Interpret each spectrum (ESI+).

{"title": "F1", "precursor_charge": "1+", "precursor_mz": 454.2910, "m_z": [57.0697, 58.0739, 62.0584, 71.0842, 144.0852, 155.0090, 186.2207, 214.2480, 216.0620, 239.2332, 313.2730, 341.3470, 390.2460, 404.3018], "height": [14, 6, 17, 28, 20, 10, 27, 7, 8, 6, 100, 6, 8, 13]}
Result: Main product ions: 313.2730 C19H37O3+, 71.0842 C5H11+. LPE 16:0, C21H44NO7P, [M+H]+; lysophosphatidylethanolamine by its class-specific fragments. The spectrum gives chain length, not branching or attachment site. Eluted at 17.5 min.

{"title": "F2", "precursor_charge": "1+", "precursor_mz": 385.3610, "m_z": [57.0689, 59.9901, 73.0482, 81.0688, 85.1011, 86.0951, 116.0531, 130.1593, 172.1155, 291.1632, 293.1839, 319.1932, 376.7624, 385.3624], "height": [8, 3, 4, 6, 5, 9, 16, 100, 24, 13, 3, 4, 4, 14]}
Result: Assigned ions: 172.1155 C9H18NS+, 130.1593 C8H20N+. Likely formula C23H48N2S ([M+H]+, ion C23H49N2S+). Class: Thioureas. Eluted at 17.9 min.
Candidates for C23H48N2S [M+H]+, with the chance of each: CCCCCCCCCCCCCCNC(=S)N(CCCC)CCCC (in silico): 22%; something else: 78%

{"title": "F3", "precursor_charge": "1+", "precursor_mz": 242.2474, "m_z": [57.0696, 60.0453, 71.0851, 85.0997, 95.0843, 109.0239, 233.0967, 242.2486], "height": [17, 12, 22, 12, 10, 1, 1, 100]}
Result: Peaks explained: 71.0851 C5H11+, 60.0453 C2H6NO+, 57.0696 C4H9+. Likely formula C15H31NO ([M+H]+, ion C15H32NO+). Eluted at 17.7 min.
Candidates for C15H31NO [M+H]+, with the chance of each: Pentadecanamide, CCCCCCCCCCCCCCC(N)=O: 20%; N-tridecylacetamide, CCCCCCCCCCCCCNC(C)=O: 6%; something else: 74%

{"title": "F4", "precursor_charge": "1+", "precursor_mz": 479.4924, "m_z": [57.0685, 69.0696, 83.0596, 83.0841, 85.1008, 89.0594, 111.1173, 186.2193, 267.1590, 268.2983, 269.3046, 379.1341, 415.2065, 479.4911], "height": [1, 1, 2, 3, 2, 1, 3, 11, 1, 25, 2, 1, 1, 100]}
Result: Assigned ions: 268.2983 C18H38N+, 111.1173 C8H15+, 83.0841 C6H11+, 83.0596 C4H7N2+. Likely formula C31H62N2O ([M+H]+, ion C31H63N2O+). Eluted at 17.8 min.
Candidates for C31H62N2O [M+H]+, with the chance of each: CCCCCCCCC=CCCCCCCCCNC(=O)NCCCCCCCCCCCC (in silico): 18%; something else: 82%

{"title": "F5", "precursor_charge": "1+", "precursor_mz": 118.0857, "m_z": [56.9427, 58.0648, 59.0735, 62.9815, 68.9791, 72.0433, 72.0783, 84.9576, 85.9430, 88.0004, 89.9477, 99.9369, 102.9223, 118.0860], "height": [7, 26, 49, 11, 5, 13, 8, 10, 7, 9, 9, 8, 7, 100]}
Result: Fragment formulas: 72.0433 C3H6NO+, 58.0648 C3H8N+. Composition C5H12NO2+; not identified further. Eluted at 20.2 min.

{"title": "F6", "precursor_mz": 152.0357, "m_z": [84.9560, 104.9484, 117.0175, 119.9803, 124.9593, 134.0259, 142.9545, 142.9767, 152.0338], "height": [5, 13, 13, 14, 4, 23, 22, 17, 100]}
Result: Unassigned. Eluted at 18.3 min.

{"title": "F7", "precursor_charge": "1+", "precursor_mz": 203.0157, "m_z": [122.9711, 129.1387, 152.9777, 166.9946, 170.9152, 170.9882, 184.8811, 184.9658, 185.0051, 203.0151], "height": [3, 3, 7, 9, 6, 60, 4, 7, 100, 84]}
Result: Peaks explained: 185.0051 C5H6NaO6+, 170.9882 C4H4NaO6+. Likely formula C5H8O7 ([M+Na]+, ion C5H8NaO7+). Eluted at 19.5 min.
Candidates for C5H8O7 [M+Na]+, with the chance of each: COC(O)(C(=O)O)C(O)C(=O)O (in silico): 13%; COC(=O)C(O)C(O)(O)C(=O)O (in silico): 6%; something else: 81%

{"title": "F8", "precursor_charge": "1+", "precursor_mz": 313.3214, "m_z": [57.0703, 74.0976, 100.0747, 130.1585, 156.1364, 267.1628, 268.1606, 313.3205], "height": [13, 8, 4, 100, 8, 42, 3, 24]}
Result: Main product ions: 130.1585 C8H20N+, 100.0747 C5H10NO+, 57.0703 C4H9+. Likely formula C19H40N2O ([M+H]+, ion C19H41N2O+). Class: Organic carbonic acids and derivatives. Eluted at 17.8 min.
Candidates for C19H40N2O [M+H]+, with the chance of each: 1,1-dibutyl-3-decylurea, CCCCCCCCCCNC(=O)N(CCCC)CCCC: 28%; something else: 72%

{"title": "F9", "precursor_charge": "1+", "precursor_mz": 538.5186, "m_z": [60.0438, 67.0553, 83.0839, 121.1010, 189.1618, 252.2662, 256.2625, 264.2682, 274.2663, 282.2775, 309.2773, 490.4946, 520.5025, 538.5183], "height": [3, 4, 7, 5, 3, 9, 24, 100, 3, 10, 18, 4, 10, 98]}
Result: Fragment formulas: 264.2682 C18H34N+, 256.2625 C16H34NO+. [M+H]+ of Cer 18:1;O2/16:0, C34H67NO3 (rule-based lipid annotation). Eluted at 17.7 min.

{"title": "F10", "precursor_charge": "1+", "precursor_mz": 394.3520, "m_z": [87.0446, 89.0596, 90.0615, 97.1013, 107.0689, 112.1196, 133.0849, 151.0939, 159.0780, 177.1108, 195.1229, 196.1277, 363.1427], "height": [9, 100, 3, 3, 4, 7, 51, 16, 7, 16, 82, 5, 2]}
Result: Assigned ions: 195.1229 C8H19O5+, 87.0446 C4H7O2+. Likely formula C21H44O5 ([M+NH4]+, ion C21H48NO5+). Eluted at 17.6 min.
Candidates for C21H44O5 [M+NH4]+, with the chance of each: 2-[2-[2-(2-tridecoxyethoxy)ethoxy]ethoxy]ethanol, CCCCCCCCCCCCCOCCOCCOCCOCCO: 13%; 2-[2-[2-(2-tridecan-7-yloxyethoxy)ethoxy]ethoxy]ethanol, CCCCCCC(CCCCCC)OCCOCCOCCOCCO: 6%; CCCCCCCCCCCC(C)OCCOCCOCCOCCO (in silico): 4%; something else: 77%

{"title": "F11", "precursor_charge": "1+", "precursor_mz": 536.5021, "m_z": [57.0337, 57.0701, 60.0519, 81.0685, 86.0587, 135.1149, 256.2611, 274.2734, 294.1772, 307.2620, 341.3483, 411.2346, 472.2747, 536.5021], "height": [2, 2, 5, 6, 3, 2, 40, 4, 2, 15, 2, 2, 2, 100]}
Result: Fragments: 307.2620 C20H35O2+, 256.2611 C16H34NO+, 81.0685 C6H9+. Composition C34H66NO3+; not identified further. Eluted at 17.5 min.
Candidates for C34H65NO3 [M+H]+, with the chance of each: CCCCCC=CCC=CCCCCCCCC(=O)OCCN(CCO)CCCCCCCCCCCC (in silico): 16%; something else: 84%

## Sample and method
Sample origin: Mus musculus
Acquired on: 6545 Q-TOF LC/MS
Health: healthy
Treatment: no ARDS, untreated
Material: bronchoalveolar lavage fluid
Latitude and longitude as deposited: 40.00 N, 83.02 W
Extract: chloroform-methanol-water (1:3:1)
Dataset: Untargeted metabolomics of mice BALF (treatment of ARDS with EVs) (POS mode 1E4 1E3)
